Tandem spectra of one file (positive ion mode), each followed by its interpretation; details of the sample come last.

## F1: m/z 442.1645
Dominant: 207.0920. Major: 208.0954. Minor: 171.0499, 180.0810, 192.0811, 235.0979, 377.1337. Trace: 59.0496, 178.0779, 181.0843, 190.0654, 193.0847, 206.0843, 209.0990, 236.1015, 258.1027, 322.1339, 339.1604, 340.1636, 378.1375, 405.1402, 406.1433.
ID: Not annotated. Eluted at 219 s.

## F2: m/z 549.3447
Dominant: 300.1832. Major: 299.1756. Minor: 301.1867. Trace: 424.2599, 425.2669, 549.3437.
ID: No confident match or formula. Eluted at 222 s.

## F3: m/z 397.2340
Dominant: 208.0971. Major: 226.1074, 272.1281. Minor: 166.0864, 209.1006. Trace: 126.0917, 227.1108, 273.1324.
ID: Unassigned. Eluted at 225 s.

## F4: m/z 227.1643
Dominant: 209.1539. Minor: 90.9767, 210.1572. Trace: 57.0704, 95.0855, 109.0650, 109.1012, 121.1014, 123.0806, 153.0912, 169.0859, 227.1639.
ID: Composition C13H23O3+; not identified further. Confidence 1.00. Eluted at 225 s.
Peak assignments: 57.0704 C4H9+; 95.0855 C7H11+; 109.1012 C8H13+; 121.1014 C9H13+; 123.0806 C8H11O+; 153.0912 C9H13O2+ loss of C4H10O; 209.1539 C13H21O2+ loss of H2O; 227.1639 precursor

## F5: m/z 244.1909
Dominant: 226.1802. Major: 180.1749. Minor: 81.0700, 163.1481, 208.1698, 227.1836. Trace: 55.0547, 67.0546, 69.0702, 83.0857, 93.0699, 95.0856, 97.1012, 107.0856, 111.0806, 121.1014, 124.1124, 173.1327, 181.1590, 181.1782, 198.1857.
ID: Likely formula C13H25NO3 ([M+H]+, ion C13H26NO3+). Class: Fatty Acyls. Confidence 0.98. Eluted at 228 s.
Peak assignments: 81.0700 C6H9+; 83.0857 C6H11+; 95.0856 C7H11+; 97.1012 C7H13+; 107.0856 C8H11+; 121.1014 C9H13+; 163.1481 C12H19+ loss of CH7NO3; 173.1327 C13H17+ loss of H9NO3; 180.1749 C12H22N+ loss of CH2O2 + H2O; 181.1590 C12H21O+ loss of CH5NO2; 198.1857 C12H24NO+ loss of CH2O2; 208.1698 C13H22NO+ loss of 2 H2O; 226.1802 C13H24NO2+ loss of H2O
Possible structures for C13H25NO3 [M+H]+ (probability): 13-amino-13-oxotridecanoic acid, NC(=O)CCCCCCCCCCCC(=O)O (in silico) 0.21; not listed 0.79

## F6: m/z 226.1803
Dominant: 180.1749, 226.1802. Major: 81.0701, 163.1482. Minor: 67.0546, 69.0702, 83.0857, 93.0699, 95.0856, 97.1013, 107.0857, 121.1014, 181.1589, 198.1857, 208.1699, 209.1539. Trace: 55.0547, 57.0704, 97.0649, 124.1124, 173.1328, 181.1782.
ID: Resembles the [M+H-H2O]+ spectrum of FA 13:1;O2 (m/z 227.1642); the precursor differs by +HN -O. 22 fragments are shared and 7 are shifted. That gives C13H24NO2+. Likely change: O replaced by NH (such as acid to amide). The scaffold is a hypothesis. Co-elutes with F5, which gives this ion as a fragment: possibly formed in the source. Eluted at 229 s.
Peak assignments: 55.0547 C4H7+; 57.0704 C4H9+; 67.0546 C5H7+; 69.0702 C5H9+; 81.0701 C6H9+; 83.0857 C6H11+; 93.0699 C7H9+; 95.0856 C7H11+; 97.0649 C6H9O+; 97.1013 C7H13+; 107.0857 C8H11+; 121.1014 C9H13+; 124.1124 C8H14N+; 163.1482 C12H19+ loss of CH5NO2; 180.1749 C12H22N+ loss of CH2O2; 181.1589 C12H21O+ loss of CH3NO; 226.1802 precursor

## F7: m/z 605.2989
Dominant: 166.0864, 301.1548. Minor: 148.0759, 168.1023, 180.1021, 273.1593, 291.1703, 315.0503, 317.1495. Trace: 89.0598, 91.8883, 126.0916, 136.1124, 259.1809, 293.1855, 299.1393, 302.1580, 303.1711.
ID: Composition C33H41N4O7+; not identified further. Class: Tetrapyrroles and derivatives. Confidence 0.95. Eluted at 231 s.
Peak assignments: 136.1124 C9H14N+; 148.0759 C9H10NO+; 166.0864 C9H12NO2+; 168.1023 C9H14NO2+; 180.1021 C10H14NO2+; 259.1809 C16H23N2O+; 273.1593 C16H21N2O2+; 291.1703 C16H23N2O3+; 301.1548 C17H21N2O3+; 315.0503 C16H11O7+; 317.1495 C17H21N2O4+

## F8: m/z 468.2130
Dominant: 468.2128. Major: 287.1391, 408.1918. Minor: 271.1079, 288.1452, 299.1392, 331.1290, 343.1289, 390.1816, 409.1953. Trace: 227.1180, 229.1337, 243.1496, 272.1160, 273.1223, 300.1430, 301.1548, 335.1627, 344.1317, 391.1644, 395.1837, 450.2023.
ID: Likely formula C25H29N3O6 ([M+H]+, ion C25H30N3O6+). Class: Tetrapyrroles and derivatives. Confidence 0.95. Eluted at 232 s.
Peak assignments: 227.1180 C14H15N2O+; 229.1337 C14H17N2O+; 243.1496 C15H19N2O+; 271.1079 C15H15N2O3+; 272.1160 C15H16N2O3+•; 287.1391 C16H19N2O3+; 299.1392 C17H19N2O3+; 301.1548 C17H21N2O3+; 331.1290 C17H19N2O5+; 343.1289 C18H19N2O5+; 390.1816 C23H24N3O3+ loss of C2H6O3; 408.1918 C23H26N3O4+ loss of C2H4O2; 450.2023 C25H28N3O5+ loss of H2O; 468.2128 precursor

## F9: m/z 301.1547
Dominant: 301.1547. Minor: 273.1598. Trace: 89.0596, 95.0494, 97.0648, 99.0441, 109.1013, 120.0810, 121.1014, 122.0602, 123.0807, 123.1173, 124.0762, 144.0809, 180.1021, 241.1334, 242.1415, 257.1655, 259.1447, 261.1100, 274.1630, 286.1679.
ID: Composition C17H21N2O3+; not identified further. May be an in-source fragment. Confidence 0.94. Eluted at 233 s.
Peak assignments: 95.0494 C6H7O+; 97.0648 C6H9O+; 99.0441 C5H7O2+; 109.1013 C8H13+; 120.0810 C8H10N+; 121.1014 C9H13+; 122.0602 C7H8NO+; 123.0807 C8H11O+; 123.1173 C9H15+; 124.0762 C7H10NO+; 144.0809 C10H10N+; 180.1021 C10H14NO2+; 241.1334 C15H17N2O+ loss of C2H4O2; 242.1415 C15H18N2O+•; 257.1655 C16H21N2O+ loss of CO2; 259.1447 C15H19N2O2+ loss of C2H2O; 273.1598 C16H21N2O2+ loss of CO; 301.1547 precursor

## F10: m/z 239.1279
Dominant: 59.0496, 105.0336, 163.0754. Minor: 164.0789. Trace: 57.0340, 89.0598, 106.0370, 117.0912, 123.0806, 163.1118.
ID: Likely formula C13H18O4 ([M+H]+, ion C13H19O4+). Confidence 0.98. Eluted at 234 s.
Peak assignments: 57.0340 C3H5O+; 59.0496 C3H7O+; 105.0336 C7H5O+; 163.0754 C10H11O2+ loss of C3H8O2
Possible structures for C13H18O4 [M+H]+ (probability): 2-[2-(2-methoxyethoxy)ethoxy]-1-phenylethanone, COCCOCCOCC(=O)c1ccccc1 0.14; 1-(2-hydroxypropoxy)propan-2-yl benzoate, CC(O)COCC(C)OC(=O)c1ccccc1 0.09; not listed 0.77

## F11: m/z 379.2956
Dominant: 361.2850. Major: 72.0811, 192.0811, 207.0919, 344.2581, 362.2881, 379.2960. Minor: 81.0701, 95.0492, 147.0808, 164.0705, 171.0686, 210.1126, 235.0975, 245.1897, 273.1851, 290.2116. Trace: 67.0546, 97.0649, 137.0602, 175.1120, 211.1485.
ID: Ion formula probably C22H39N2O3+. Confidence 0.80. Eluted at 234 s.
Peak assignments: 67.0546 C5H7+; 72.0811 C4H10N+; 81.0701 C6H9+; 95.0492 C6H7O+; 97.0649 C6H9O+; 137.0602 C8H9O2+; 147.0808 C10H11O+; 164.0705 C9H10NO2+; 171.0686 C11H9NO+•; 175.1120 C12H15O+; 210.1126 C11H16NO3+; 245.1897 C17H25O+; 290.2116 C18H28NO2+ loss of C4H11NO; 344.2581 C22H34NO2+ loss of H2O + NH3; 361.2850 C22H37N2O2+ loss of H2O; 379.2960 precursor

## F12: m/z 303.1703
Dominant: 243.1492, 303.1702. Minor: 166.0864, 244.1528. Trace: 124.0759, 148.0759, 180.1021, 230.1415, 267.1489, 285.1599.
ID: Composition C17H23N2O3+; not identified further. Class: Tetrapyrroles and derivatives. Confidence 0.99. Eluted at 238 s.
Peak assignments: 124.0759 C7H10NO+; 148.0759 C9H10NO+; 166.0864 C9H12NO2+; 180.1021 C10H14NO2+; 243.1492 C15H19N2O+ loss of C2H4O2; 285.1599 C17H21N2O2+ loss of H2O; 303.1702 precursor
